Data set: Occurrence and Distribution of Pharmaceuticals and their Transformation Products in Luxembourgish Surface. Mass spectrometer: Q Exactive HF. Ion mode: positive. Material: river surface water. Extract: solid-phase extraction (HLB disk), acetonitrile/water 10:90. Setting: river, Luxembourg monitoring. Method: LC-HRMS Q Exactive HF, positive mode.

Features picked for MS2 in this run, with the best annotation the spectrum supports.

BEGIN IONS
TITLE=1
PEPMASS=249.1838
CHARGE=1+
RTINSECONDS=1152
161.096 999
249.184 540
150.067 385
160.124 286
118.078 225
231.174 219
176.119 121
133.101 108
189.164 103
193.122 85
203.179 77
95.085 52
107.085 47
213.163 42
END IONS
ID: Ion formula probably C16H25O2+. Estimated probability 0.86.
Assigned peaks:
  249.184 = C16H25O2+ precursor
  231.174 = C16H23O+ (loss of H2O)
  213.163 = C16H21+ (loss of 2 H2O)
  203.179 = C15H23+ (loss of CH2O2)
  193.122 = C12H17O2+ (loss of C4H8)
  189.164 = C14H21+ (loss of C2H4O2)
  176.119 = C12H16O+•
  161.096 = C11H13O+ (loss of C5H12O)
  160.124 = C12H16+•
  150.067 = C9H10O2+•
  133.101 = C10H13+
  118.078 = C9H10+•
  107.085 = C8H11+
  95.085 = C7H11+

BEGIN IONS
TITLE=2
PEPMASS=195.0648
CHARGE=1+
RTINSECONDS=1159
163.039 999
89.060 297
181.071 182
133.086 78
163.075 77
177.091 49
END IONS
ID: C10H11O4+; most likely C10H10O4 as [M+H]+. No structure assigned. Estimated probability 0.99.
Assigned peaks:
  163.039 = C9H7O3+ (loss of CH4O)
Structure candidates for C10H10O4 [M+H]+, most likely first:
  Dimethyl phthalate, COC(=O)c1ccccc1C(=O)OC 0.30
  none of these 0.70

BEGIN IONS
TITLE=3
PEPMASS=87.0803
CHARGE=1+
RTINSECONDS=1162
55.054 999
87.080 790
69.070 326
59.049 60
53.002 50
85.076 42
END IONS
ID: C5H11O+; most likely C5H10O as [M+H]+. No structure assigned. Estimated probability 0.98.
Assigned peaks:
  87.080 = C5H11O+ precursor
  69.070 = C5H9+ (loss of H2O)
  59.049 = C3H7O+ (loss of C2H4)
  55.054 = C4H7+ (loss of CH4O)
Structure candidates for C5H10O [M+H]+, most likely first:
  Pentanal, CCCCC=O 0.06
  2-Pentanone, CCCC(C)=O 0.05
  Isovaleraldehyde, CC(C)CC=O 0.05
  none of these 0.84

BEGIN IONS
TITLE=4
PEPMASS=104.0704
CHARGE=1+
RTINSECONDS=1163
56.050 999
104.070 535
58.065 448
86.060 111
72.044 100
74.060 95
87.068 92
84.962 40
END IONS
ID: Composition C4H10NO2+; not identified further. Estimated probability 1.00.
Assigned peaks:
  104.070 = C4H10NO2+ precursor
  86.060 = C4H8NO+ (loss of H2O)
  74.060 = C3H8NO+ (loss of CH2O)
  72.044 = C3H6NO+ (loss of CH4O)
  58.065 = C3H8N+ (loss of CH2O2)
  56.050 = C3H6N+ (loss of CH4O2)

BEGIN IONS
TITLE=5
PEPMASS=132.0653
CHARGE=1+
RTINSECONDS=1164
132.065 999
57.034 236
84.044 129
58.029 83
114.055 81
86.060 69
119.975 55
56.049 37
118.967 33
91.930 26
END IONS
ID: C5H10NO3+; most likely C5H9NO3 as [M+H]+. No structure assigned. Estimated probability 0.71.
Assigned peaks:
  132.065 = C5H10NO3+ precursor
  114.055 = C5H8NO2+ (loss of H2O)
  86.060 = C4H8NO+ (loss of CH2O2)
  84.044 = C4H6NO+ (loss of CH4O2)
  58.029 = C2H4NO+ (loss of C3H6O2)
  57.034 = C3H5O+ (loss of C2H5NO2)
  56.049 = C3H6N+ (loss of C2H4O3)
Structure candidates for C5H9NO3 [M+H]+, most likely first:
  [2-(hydroxymethyl)-4,5-dihydro-1,3-oxazol-4-yl]methanol, OCC1=NC(CO)CO1 0.17
  2-(hydroxymethyl)-3,4-dihydro-2H-pyrrole-3,4-diol, OCC1N=CC(O)C1O 0.06
  [4-(hydroxymethyl)-5H-1,3-oxazol-4-yl]methanol, OCC1(CO)COC=N1 0.06
  5-(hydroxymethyl)-4,6-dihydro-1,3-oxazin-5-ol, OCC1(O)CN=COC1 0.04
  O=CN1CC(O)(CO)C1 (in silico) 0.03
  none of these 0.64

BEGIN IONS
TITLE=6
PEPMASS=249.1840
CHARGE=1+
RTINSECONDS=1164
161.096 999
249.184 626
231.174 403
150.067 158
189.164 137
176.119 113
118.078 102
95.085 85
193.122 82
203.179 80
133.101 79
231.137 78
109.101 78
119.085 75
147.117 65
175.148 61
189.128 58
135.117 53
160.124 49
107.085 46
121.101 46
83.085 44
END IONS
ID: Composition C16H25O2+; not identified further. Estimated probability 1.00.
Assigned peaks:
  249.184 = C16H25O2+ precursor
  231.174 = C16H23O+ (loss of H2O)
  203.179 = C15H23+ (loss of CH2O2)
  193.122 = C12H17O2+ (loss of C4H8)
  189.164 = C14H21+ (loss of C2H4O2)
  189.128 = C13H17O+ (loss of C3H8O)
  176.119 = C12H16O+•
  175.148 = C13H19+ (loss of C3H6O2)
  161.096 = C11H13O+ (loss of C5H12O)
  150.067 = C9H10O2+•
  147.117 = C11H15+
  135.117 = C10H15+
  133.101 = C10H13+
  121.101 = C9H13+
  119.085 = C9H11+
  118.078 = C9H10+•
  109.101 = C8H13+
  107.085 = C8H11+
  95.085 = C7H11+
  83.085 = C6H11+

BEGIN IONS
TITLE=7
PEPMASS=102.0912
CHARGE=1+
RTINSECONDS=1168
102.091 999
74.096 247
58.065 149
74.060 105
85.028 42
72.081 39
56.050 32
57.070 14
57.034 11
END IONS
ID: Composition C5H12NO+; not identified further. Estimated probability 1.00.
Assigned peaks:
  102.091 = C5H12NO+ precursor
  74.096 = C4H12N+ (loss of CO)
  74.060 = C3H8NO+ (loss of C2H4)
  72.081 = C4H10N+ (loss of CH2O)
  58.065 = C3H8N+ (loss of C2H4O)
  57.070 = C4H9+ (loss of CH3NO)
  57.034 = C3H5O+ (loss of C2H7N)
  56.050 = C3H6N+ (loss of C2H6O)

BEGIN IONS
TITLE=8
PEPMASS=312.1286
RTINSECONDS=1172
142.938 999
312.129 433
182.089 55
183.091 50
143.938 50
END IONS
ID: Unassigned.

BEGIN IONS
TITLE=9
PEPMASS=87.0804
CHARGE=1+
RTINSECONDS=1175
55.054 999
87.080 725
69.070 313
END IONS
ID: C5H11O+; most likely C5H10O as [M+H]+. No structure assigned. Estimated probability 0.94.
Assigned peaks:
  87.080 = C5H11O+ precursor
  69.070 = C5H9+ (loss of H2O)
  55.054 = C4H7+ (loss of CH4O)
Structure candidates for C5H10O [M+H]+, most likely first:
  3-Pentanone, CCC(=O)CC 0.36
  Pentanal, CCCCC=O 0.08
  Isovaleraldehyde, CC(C)CC=O 0.07
  2-methylbutanal, CCC(C)C=O 0.06
  none of these 0.43

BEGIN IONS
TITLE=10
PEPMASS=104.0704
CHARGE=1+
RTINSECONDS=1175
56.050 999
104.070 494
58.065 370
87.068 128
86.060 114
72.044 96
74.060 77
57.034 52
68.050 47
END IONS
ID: Composition C4H10NO2+; not identified further. Estimated probability 1.00.
Assigned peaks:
  104.070 = C4H10NO2+ precursor
  86.060 = C4H8NO+ (loss of H2O)
  74.060 = C3H8NO+ (loss of CH2O)
  72.044 = C3H6NO+ (loss of CH4O)
  68.050 = C4H6N+ (loss of 2 H2O)
  58.065 = C3H8N+ (loss of CH2O2)
  57.034 = C3H5O+ (loss of CH5NO)
  56.050 = C3H6N+ (loss of CH4O2)

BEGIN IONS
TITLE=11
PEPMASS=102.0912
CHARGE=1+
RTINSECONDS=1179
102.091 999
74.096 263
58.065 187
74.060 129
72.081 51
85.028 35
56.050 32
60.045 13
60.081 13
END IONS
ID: Composition C5H12NO+; not identified further. Estimated probability 0.94.
Assigned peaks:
  102.091 = C5H12NO+ precursor
  74.096 = C4H12N+ (loss of CO)
  74.060 = C3H8NO+ (loss of C2H4)
  72.081 = C4H10N+ (loss of CH2O)
  60.081 = C3H10N+ (loss of C2H2O)
  60.045 = C2H6NO+ (loss of C3H6)
  58.065 = C3H8N+ (loss of C2H4O)
  56.050 = C3H6N+ (loss of C2H6O)

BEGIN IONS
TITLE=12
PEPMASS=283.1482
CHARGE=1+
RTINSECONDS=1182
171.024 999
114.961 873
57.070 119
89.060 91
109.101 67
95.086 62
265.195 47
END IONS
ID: C12H28O3PS+; most likely C12H27O3PS as [M+H]+. No structure assigned. Estimated probability 0.95.
Assigned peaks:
  171.024 = C4H12O3PS+
  114.961 = H4O3PS+
  109.101 = C8H13+
  95.086 = C7H11+
  57.070 = C4H9+
Structure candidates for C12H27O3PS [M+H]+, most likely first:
  CCCCOP(=S)(OCCCC)OCCCC 0.12
  1-[butoxy(butylsulfanyl)phosphoryl]oxybutane, CCCCOP(=O)(OCCCC)SCCCC 0.10
  CC(C)COP(=O)(OCC(C)C)SCC(C)C 0.05
  none of these 0.73

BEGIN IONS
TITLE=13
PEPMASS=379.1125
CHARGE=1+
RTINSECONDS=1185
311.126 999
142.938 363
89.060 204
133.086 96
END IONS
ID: Unknown.

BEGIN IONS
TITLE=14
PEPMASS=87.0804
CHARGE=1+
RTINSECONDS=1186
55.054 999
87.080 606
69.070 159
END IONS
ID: C5H11O+; most likely C5H10O as [M+H]+. No structure assigned. Estimated probability 1.00.
Assigned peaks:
  87.080 = C5H11O+ precursor
  69.070 = C5H9+ (loss of H2O)
  55.054 = C4H7+ (loss of CH4O)
Structure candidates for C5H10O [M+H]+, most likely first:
  Pentanal, CCCCC=O 0.06
  2-Pentanone, CCCC(C)=O 0.05
  Isovaleraldehyde, CC(C)CC=O 0.05
  none of these 0.84

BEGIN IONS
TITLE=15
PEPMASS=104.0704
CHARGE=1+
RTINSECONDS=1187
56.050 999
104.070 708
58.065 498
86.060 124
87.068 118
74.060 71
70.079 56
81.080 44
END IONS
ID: Composition C4H10NO2+; not identified further. Estimated probability 1.00.
Assigned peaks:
  104.070 = C4H10NO2+ precursor
  86.060 = C4H8NO+ (loss of H2O)
  74.060 = C3H8NO+ (loss of CH2O)
  58.065 = C3H8N+ (loss of CH2O2)
  56.050 = C3H6N+ (loss of CH4O2)

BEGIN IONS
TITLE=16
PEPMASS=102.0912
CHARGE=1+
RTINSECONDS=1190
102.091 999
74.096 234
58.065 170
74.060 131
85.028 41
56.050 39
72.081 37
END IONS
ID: Composition C5H12NO+; not identified further. Estimated probability 1.00.
Assigned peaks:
  102.091 = C5H12NO+ precursor
  74.096 = C4H12N+ (loss of CO)
  74.060 = C3H8NO+ (loss of C2H4)
  72.081 = C4H10N+ (loss of CH2O)
  58.065 = C3H8N+ (loss of C2H4O)
  56.050 = C3H6N+ (loss of C2H6O)

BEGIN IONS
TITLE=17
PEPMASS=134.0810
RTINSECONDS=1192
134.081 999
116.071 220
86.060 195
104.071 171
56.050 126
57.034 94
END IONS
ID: Unassigned.

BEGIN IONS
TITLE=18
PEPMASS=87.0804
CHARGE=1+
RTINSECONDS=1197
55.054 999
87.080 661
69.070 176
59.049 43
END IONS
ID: C5H11O+; most likely C5H10O as [M+H]+. No structure assigned. Estimated probability 1.00.
Assigned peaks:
  87.080 = C5H11O+ precursor
  69.070 = C5H9+ (loss of H2O)
  59.049 = C3H7O+ (loss of C2H4)
  55.054 = C4H7+ (loss of CH4O)
Structure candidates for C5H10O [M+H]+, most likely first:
  Pentanal, CCCCC=O 0.06
  2-Pentanone, CCCC(C)=O 0.05
  Isovaleraldehyde, CC(C)CC=O 0.05
  none of these 0.84

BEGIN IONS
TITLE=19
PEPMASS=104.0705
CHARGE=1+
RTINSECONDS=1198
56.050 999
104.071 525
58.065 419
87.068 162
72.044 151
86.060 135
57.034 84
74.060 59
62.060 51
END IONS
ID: Composition C4H10NO2+; not identified further. Estimated probability 1.00.
Assigned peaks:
  104.071 = C4H10NO2+ precursor
  86.060 = C4H8NO+ (loss of H2O)
  74.060 = C3H8NO+ (loss of CH2O)
  72.044 = C3H6NO+ (loss of CH4O)
  62.060 = C2H8NO+ (loss of C2H2O)
  58.065 = C3H8N+ (loss of CH2O2)
  57.034 = C3H5O+ (loss of CH5NO)
  56.050 = C3H6N+ (loss of CH4O2)

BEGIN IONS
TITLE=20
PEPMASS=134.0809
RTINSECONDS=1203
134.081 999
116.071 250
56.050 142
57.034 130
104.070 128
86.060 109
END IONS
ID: No confident match or formula.

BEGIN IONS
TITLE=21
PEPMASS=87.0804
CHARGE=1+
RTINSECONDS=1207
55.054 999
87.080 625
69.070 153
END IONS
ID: C5H11O+; most likely C5H10O as [M+H]+. No structure assigned. Estimated probability 1.00.
Assigned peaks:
  87.080 = C5H11O+ precursor
  69.070 = C5H9+ (loss of H2O)
  55.054 = C4H7+ (loss of CH4O)
Structure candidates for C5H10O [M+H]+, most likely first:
  Pentanal, CCCCC=O 0.06
  2-Pentanone, CCCC(C)=O 0.05
  Isovaleraldehyde, CC(C)CC=O 0.05
  none of these 0.84

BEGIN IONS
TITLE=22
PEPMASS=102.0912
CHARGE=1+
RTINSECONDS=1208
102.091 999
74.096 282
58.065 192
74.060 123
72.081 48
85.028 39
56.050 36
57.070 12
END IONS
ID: Composition C5H12NO+; not identified further. Estimated probability 0.94.
Assigned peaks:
  102.091 = C5H12NO+ precursor
  74.096 = C4H12N+ (loss of CO)
  74.060 = C3H8NO+ (loss of C2H4)
  72.081 = C4H10N+ (loss of CH2O)
  58.065 = C3H8N+ (loss of C2H4O)
  57.070 = C4H9+ (loss of CH3NO)
  56.050 = C3H6N+ (loss of C2H6O)

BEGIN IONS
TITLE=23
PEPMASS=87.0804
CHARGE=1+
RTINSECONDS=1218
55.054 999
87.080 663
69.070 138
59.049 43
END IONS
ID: C5H11O+; most likely C5H10O as [M+H]+. No structure assigned. Estimated probability 1.00.
Assigned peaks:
  87.080 = C5H11O+ precursor
  69.070 = C5H9+ (loss of H2O)
  59.049 = C3H7O+ (loss of C2H4)
  55.054 = C4H7+ (loss of CH4O)
Structure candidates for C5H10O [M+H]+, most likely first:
  Pentanal, CCCCC=O 0.06
  2-Pentanone, CCCC(C)=O 0.05
  Isovaleraldehyde, CC(C)CC=O 0.05
  none of these 0.84

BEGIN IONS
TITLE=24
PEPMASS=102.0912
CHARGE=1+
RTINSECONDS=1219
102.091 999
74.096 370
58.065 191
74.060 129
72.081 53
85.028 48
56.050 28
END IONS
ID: Composition C5H12NO+; not identified further. Estimated probability 0.94.
Assigned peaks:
  102.091 = C5H12NO+ precursor
  74.096 = C4H12N+ (loss of CO)
  74.060 = C3H8NO+ (loss of C2H4)
  72.081 = C4H10N+ (loss of CH2O)
  58.065 = C3H8N+ (loss of C2H4O)
  56.050 = C3H6N+ (loss of C2H6O)

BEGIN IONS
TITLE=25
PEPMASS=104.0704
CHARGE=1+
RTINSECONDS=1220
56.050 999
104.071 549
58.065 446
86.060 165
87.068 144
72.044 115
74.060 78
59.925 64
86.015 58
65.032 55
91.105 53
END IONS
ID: Composition C4H10NO2+; not identified further. Estimated probability 1.00.
Assigned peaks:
  104.071 = C4H10NO2+ precursor
  86.060 = C4H8NO+ (loss of H2O)
  74.060 = C3H8NO+ (loss of CH2O)
  72.044 = C3H6NO+ (loss of CH4O)
  58.065 = C3H8N+ (loss of CH2O2)
  56.050 = C3H6N+ (loss of CH4O2)
